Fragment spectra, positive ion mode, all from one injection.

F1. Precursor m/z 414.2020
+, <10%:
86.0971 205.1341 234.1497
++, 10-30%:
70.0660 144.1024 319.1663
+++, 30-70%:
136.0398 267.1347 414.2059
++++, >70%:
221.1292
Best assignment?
Ion formula C22H28N3O5+; adduct and structure open. RT 8.7 min.
Fragment ions: 414.2059: precursor; 319.1663: C17H23N2O4+; 267.1347: C13H19N2O4+; 234.1497: C14H20NO2+; 221.1292: C12H17N2O2+; 205.1341: C12H17N2O+; 144.1024: C7H14NO2+; 136.0398: C7H6NO2+; 86.0971: C5H12N+; 70.0660: C4H8N+

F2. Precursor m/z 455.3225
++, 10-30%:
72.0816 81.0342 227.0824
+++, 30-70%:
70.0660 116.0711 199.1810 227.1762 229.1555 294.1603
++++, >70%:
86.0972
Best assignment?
Likely formula C23H42N4O5 ([M+H]+, ion C23H43N4O5+). RT 8.7 min.
Fragment ions: 229.1555: C11H21N2O3+; 227.1762: C12H23N2O2+; 227.0824: C13H11N2O2+; 199.1810: C11H23N2O+; 116.0711: C5H10NO2+; 86.0972: C5H12N+; 81.0342: C5H5O+; 72.0816: C4H10N+; 70.0660: C4H8N+

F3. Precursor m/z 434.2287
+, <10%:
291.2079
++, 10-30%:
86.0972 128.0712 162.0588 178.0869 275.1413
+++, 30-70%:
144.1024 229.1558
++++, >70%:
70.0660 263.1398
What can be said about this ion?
Likely formula C22H31N3O6 ([M+H]+, ion C22H32N3O6+). RT 8.7 min.
Fragment ions: 291.2079: C17H27N2O2+; 275.1413: C15H19N2O3+; 263.1398: C14H19N2O3+; 229.1558: C11H21N2O3+; 178.0869: C10H12NO2+; 144.1024: C7H14NO2+; 128.0712: C6H10NO2+; 86.0972: C5H12N+; 70.0660: C4H8N+

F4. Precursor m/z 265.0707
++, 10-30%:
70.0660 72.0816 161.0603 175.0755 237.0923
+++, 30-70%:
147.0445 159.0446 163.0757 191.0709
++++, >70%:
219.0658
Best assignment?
Formula C13H12O6 ([M+H]+), rings plus double bonds: 8. No structure assigned. RT 8.7 min.
Fragment ions: 219.0658: C12H11O4+; 191.0709: C11H11O3+; 175.0755: C11H11O2+; 163.0757: C10H11O2+; 161.0603: C10H9O2+; 159.0446: C10H7O2+; 147.0445: C9H7O2+

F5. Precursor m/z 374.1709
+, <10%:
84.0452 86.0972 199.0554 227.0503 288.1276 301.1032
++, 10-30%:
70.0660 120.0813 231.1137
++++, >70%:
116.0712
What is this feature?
Likely formula C19H23N3O5 ([M+H]+, ion C19H24N3O5+). RT 8.7 min.
Fragment ions: 231.1137: C13H15N2O2+; 120.0813: C8H10N+; 116.0712: C5H10NO2+; 70.0660: C4H8N+
Candidates, with the chance of each: 0.05 Glu-Phe-Pro, NC(CCC(=O)O)C(=O)NC(Cc1ccccc1)C(=O)N1CCCC1C(=O)O as [M+H-H2O]+; 0.05 O=C1CCC(C(=O)NC(Cc2ccccc2)C(=O)N2CCCC2C(=O)O)N1 as [M+H]+; 0.90 other

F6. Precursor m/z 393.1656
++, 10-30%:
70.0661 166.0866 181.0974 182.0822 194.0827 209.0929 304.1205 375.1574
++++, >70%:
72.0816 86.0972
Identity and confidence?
Likely formula C19H24N2O7 ([M+H]+, ion C19H25N2O7+). RT 8.7 min.
Fragment ions: 375.1574: C19H23N2O6+; 304.1205: C16H18NO5+; 209.0929: C10H13N2O3+; 194.0827: C10H12NO3+; 182.0822: C9H12NO3+; 181.0974: C9H13N2O2+; 166.0866: C9H12NO2+; 86.0972: C5H12N+; 72.0816: C4H10N+; 70.0661: C4H8N+

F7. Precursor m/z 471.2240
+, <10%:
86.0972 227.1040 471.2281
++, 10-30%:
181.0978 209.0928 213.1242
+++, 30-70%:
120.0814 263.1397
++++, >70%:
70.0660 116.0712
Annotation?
Likely formula C24H30N4O6 ([M+H]+, ion C24H31N4O6+). RT 8.7 min.
Fragment ions: 471.2281: precursor; 263.1397: C14H19N2O3+; 213.1242: C10H17N2O3+; 209.0928: C10H13N2O3+; 181.0978: C9H13N2O2+; 120.0814: C8H10N+; 116.0712: C5H10NO2+; 86.0972: C5H12N+; 70.0660: C4H8N+
Candidates, with the chance of each: 0.07 O=C1CCC(C(=O)N2CCCC2C(=O)NC(Cc2ccccc2)C(=O)N2CCCC2C(=O)O)N1 as [M+H]+ (in silico); 0.05 O=C1CCC(C(=O)N2CCCC2C(=O)N2CCCC2C(=O)NC(Cc2ccccc2)C(=O)O)N1 as [M+H]+ (in silico); 0.03 NC(CCC(=O)O)C(=O)N1CCCC1C(=O)NC(Cc1ccccc1)C(=O)N1CCCC1C(=O)O as [M+H-H2O]+ (in silico); 0.85 other

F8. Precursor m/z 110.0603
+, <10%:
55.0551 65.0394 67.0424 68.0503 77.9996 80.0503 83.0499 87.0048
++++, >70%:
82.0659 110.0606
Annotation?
Ion formula C6H8NO+; adduct and structure open. May be an in-source fragment. RT 8.7 min.
Fragment ions: 110.0606: precursor; 83.0499: C5H7O+; 82.0659: C5H8N+; 55.0551: C4H7+

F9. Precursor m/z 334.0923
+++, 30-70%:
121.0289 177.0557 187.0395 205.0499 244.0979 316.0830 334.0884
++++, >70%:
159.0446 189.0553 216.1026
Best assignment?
Likely formula C16H15NO7 ([M+H]+, ion C16H16NO7+). RT 8.7 min.
Fragment ions: 316.0830: C16H14NO6+; 244.0979: C14H14NO3+; 216.1026: C13H14NO2+; 205.0499: C11H9O4+; 189.0553: C11H9O3+; 187.0395: C11H7O3+; 177.0557: C10H9O3+; 159.0446: C10H7O2+; 121.0289: C7H5O2+

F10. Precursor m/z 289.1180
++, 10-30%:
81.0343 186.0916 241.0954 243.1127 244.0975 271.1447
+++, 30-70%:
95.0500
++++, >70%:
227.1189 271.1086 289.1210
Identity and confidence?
Likely formula C15H16N2O4 ([M+H]+, ion C15H17N2O4+). RT 8.7 min.
Fragment ions: 289.1210: precursor; 271.1086: C15H15N2O3+; 244.0975: C14H14NO3+; 227.1189: C14H15N2O+; 186.0916: C12H12NO+; 95.0500: C6H7O+; 81.0343: C5H5O+

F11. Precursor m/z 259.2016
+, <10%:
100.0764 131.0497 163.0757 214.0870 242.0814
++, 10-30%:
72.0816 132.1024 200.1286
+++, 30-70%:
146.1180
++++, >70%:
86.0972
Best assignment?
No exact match. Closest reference: H-Leu-Ile-OH, CCC(C)C(NC(=O)C(N)CC(C)C)C(=O)O ([M+H]+ 245.1860), shifted by +14.0157 (+CH2). (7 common, 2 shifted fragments) So [M+H]+ of C13H26N2O3. The link is tentative. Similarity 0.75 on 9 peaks. RT 8.7 min.
Fragment ions: 146.1180: C7H16NO2+; 132.1024: C6H14NO2+; 86.0972: C5H12N+; 72.0816: C4H10N+

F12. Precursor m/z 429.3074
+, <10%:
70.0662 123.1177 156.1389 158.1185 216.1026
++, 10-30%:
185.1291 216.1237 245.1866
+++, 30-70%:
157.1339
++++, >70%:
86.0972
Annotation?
Likely formula C21H40N4O5 ([M+H]+, ion C21H41N4O5+). RT 8.7 min.
Fragment ions: 245.1866: C12H25N2O3+; 216.1237: C10H18NO4+; 216.1026: C13H14NO2+; 185.1291: C9H17N2O2+; 158.1185: C8H16NO2+; 157.1339: C8H17N2O+; 156.1389: C9H18NO+; 123.1177: C9H15+; 86.0972: C5H12N+; 70.0662: C4H8N+

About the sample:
Source given for the study: cereal vinegar sediment (food)
MS platform: Q Exactive HF-X
Preparation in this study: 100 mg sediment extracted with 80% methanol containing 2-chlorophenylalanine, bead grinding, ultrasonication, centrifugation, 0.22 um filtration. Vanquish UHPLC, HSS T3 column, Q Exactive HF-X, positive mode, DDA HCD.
Extract: 80% methanol
Method: positive mode, HSS T3, Q Exactive HF-X
Material: cereal vinegar sediment
Data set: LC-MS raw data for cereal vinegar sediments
